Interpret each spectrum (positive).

{"spectrumId": "S1", "pepmass": 804.7060, "charge": "1+", "mz_values": [804.7044, 792.7043, 787.6783, 603.5315, 589.5173, 575.5027, 573.4852, 563.5010, 561.4850, 559.4700, 549.4855, 547.4706, 545.4545, 533.4573, 531.4399, 521.4548, 519.4407, 517.4263, 509.4522, 507.4386, 505.4220, 495.4408, 493.4241, 337.2734], "intensity_values": [999, 233, 29, 137, 17, 363, 21, 18, 55, 81, 64, 472, 52, 32, 82, 260, 189, 16, 41, 97, 28, 182, 218, 14], "ann": ["C50H94NO6+ precursor", "", "C50H91O6+ loss of NH3", "", "", "C37H67O4+", "C37H65O4+", "", "C36H65O4+", "C36H63O4+", "C35H65O4+", "C35H63O4+", "C35H61O4+", "C34H61O4+", "C34H59O4+", "C33H61O4+", "C33H59O4+", "", "", "C32H59O4+", "", "C31H59O4+", "C31H57O4+", ""]}
The ion is C50H94NO6+. Likely class: Glycerolipids. (p = 0.99). Eluted at 9.8 min.

{"spectrumId": "S2", "pepmass": 870.7528, "charge": "1+", "mz_values": [870.7488, 867.9972, 858.7508, 853.7238, 851.7065, 841.7238, 625.5157, 603.5316, 601.5151, 599.4999, 597.4850, 585.4864, 577.5182, 575.5012, 573.4844, 571.4679, 569.4534, 561.4843, 559.4713, 551.5005, 549.4849, 523.4688, 313.2734, 287.2361, 285.2206, 269.2253, 267.2101, 203.1791], "intensity_values": [999, 12, 95, 103, 43, 11, 21, 48, 28, 67, 158, 10, 9, 37, 43, 31, 13, 28, 9, 220, 198, 20, 36, 21, 18, 13, 10, 9], "ann": ["C55H100NO6+ precursor", "", "", "C55H97O6+ loss of NH3", "", "", "", "", "", "", "C39H65O4+", "C38H65O4+", "C37H69O4+", "C37H67O4+", "", "", "", "", "C36H63O4+", "", "", "", "C19H37O3+", "C20H31O+", "C20H29O+", "C20H29+", "C20H27+", "C15H23+"]}
Precursor ion composition C55H100NO6+; no structure assigned. Eluted at 10.1 min.

{"spectrumId": "S3", "pepmass": 972.7982, "charge": "1+", "mz_values": [972.7964, 955.7686, 934.7796, 927.7365, 917.7437, 852.7080, 699.5259, 675.5317, 673.5137, 653.5418, 651.5315, 649.5100, 647.4974, 637.5167, 627.5308, 625.5150, 623.4991, 589.5140, 339.2881], "intensity_values": [999, 63, 186, 310, 16, 10, 10, 19, 34, 12, 108, 24, 29, 15, 94, 44, 21, 67, 13], "ann": ["C63H106NO6+ precursor", "", "", "", "", "", "", "C45H71O4+", "", "", "C43H71O4+", "", "", "C42H69O4+", "", "", "", "", "C21H39O3+"]}
Level 3: TG 60:10 | C63H102O6 | [M+NH4]+. Eluted at 10.1 min.

{"spectrumId": "S4", "pepmass": 782.7199, "charge": "1+", "mz_values": [782.7181, 723.4798, 649.6333, 649.5156, 631.6219, 625.5142, 623.5007, 599.4948, 551.5021, 549.4866, 547.4633, 537.4866, 523.4730, 509.4537, 429.3643, 339.2880, 337.2738, 265.2696, 264.2691, 184.0733], "intensity_values": [523, 46, 90, 932, 32, 999, 834, 41, 58, 469, 41, 215, 223, 313, 31, 52, 42, 43, 47, 971], "ann": ["C48H96NO6+ precursor", "", "", "", "", "", "", "", "C35H67O4+", "", "", "C34H65O4+", "C33H63O4+", "", "", "C21H39O3+", "C21H37O3+", "", "C18H34N+", ""]}
Level 3: TG 45:0 | C48H92O6 | [M+NH4]+. Sum composition; the individual chains are not resolved. Eluted at 10.2 min.

{"spectrumId": "S5", "pepmass": 948.7986, "charge": "1+", "mz_values": [948.7968, 945.7909, 931.7722, 913.7917, 896.7679, 675.5303, 653.5478, 651.5316, 649.5167, 627.5317, 625.5135, 623.4984, 601.5162, 599.5009, 575.4959, 339.2885, 337.2726, 313.2520, 295.2415, 263.2360], "intensity_values": [999, 17, 190, 195, 10, 6, 12, 202, 156, 49, 8, 14, 186, 65, 12, 12, 14, 18, 8, 6], "ann": ["C61H106NO6+ precursor", "", "C61H103O6+ loss of NH3", "C61H103NO4+•", "C57H102NO6+ loss of C4H4", "", "C43H73O4+", "C43H71O4+", "C43H69O4+", "C41H71O4+", "", "", "C39H69O4+", "C39H67O4+", "", "C21H39O3+", "C21H37O3+", "C22H33O+", "C22H31+", ""]}
The ion is C61H106NO6+. Likely class: Glycerolipids. (p = 0.99). Eluted at 10.2 min.

{"spectrumId": "S6", "pepmass": 936.7971, "charge": "1+", "mz_values": [936.8002, 924.7908, 907.7659, 854.7240, 651.5319, 649.5148, 627.5288, 625.5172, 623.5038, 603.5338, 601.5178, 591.5325, 577.5172, 575.5023, 339.2903, 313.2607, 287.2375, 269.2269, 265.2531], "intensity_values": [608, 232, 172, 30, 336, 32, 173, 634, 63, 999, 82, 139, 299, 140, 136, 48, 39, 39, 43], "ann": ["C60H106NO6+ precursor", "", "C58H101NO6+•", "", "C43H71O4+", "", "", "C41H69O4+", "C41H67O4+", "C39H71O4+", "C39H69O4+", "C38H71O4+", "C37H69O4+", "C37H67O4+", "C21H39O3+", "", "", "", "C18H33O+"]}
triacylglycerol; TG 57:7; C60H102O6; [M+NH4]+. Sum composition; the individual chains are not resolved. Eluted at 10.3 min.

{"spectrumId": "S7", "pepmass": 989.8271, "charge": "1+", "mz_values": [989.8242, 974.8101, 965.8199, 957.7888, 948.8011, 880.7424, 677.5442, 673.5130, 653.5468, 647.4959, 629.5469, 627.5366, 603.5305], "intensity_values": [48, 999, 128, 62, 161, 49, 41, 53, 168, 41, 154, 66, 34], "ann": ["C63H109N2O6+ precursor", "C62H106N2O6+•", "", "", "C61H106NO6+ loss of C2H3N", "C56H98NO6+ loss of C7H11N", "C40H73N2O6+", "C40H69N2O6+", "C38H73N2O6+", "", "C36H73N2O6+", "C41H71O4+", ""]}
The ion is C63H109N2O6+. Another ion of the same compound would help confirm this. (p = 0.90). Eluted at 10.3 min.

{"spectrumId": "S8", "pepmass": 926.8148, "charge": "1+", "mz_values": [926.8092, 923.8770, 921.7444, 909.7833, 891.7761, 653.5452, 652.5350, 631.5626, 629.5445, 627.5289, 625.5143, 624.5022, 605.5424, 603.5299, 601.5145, 599.4993, 581.5380, 580.5352, 579.5292, 577.5148, 575.5012, 339.2887, 337.2724, 315.2681, 313.2735, 289.2520, 265.2523, 263.2365], "intensity_values": [999, 58, 53, 764, 118, 373, 39, 123, 744, 687, 286, 40, 35, 461, 340, 428, 132, 150, 68, 383, 42, 50, 24, 55, 30, 43, 23, 31], "ann": ["C59H108NO6+ precursor", "", "", "", "C59H103O5+ loss of H2O + NH3", "", "", "", "", "", "", "", "", "", "", "", "", "", "", "", "C37H67O4+", "C21H39O3+", "", "C22H35O+", "", "C20H33O+", "", "C18H31O+"]}
Level 4: C59H108NO6+. Eluted at 10.5 min.

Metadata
Source: Rattus norvegicus
Preparation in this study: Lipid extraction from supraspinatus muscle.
This injection: setting: left shoulder; material: supraspinatus muscle; health: rotator cuff tear; time: 10 days after surgery
Title: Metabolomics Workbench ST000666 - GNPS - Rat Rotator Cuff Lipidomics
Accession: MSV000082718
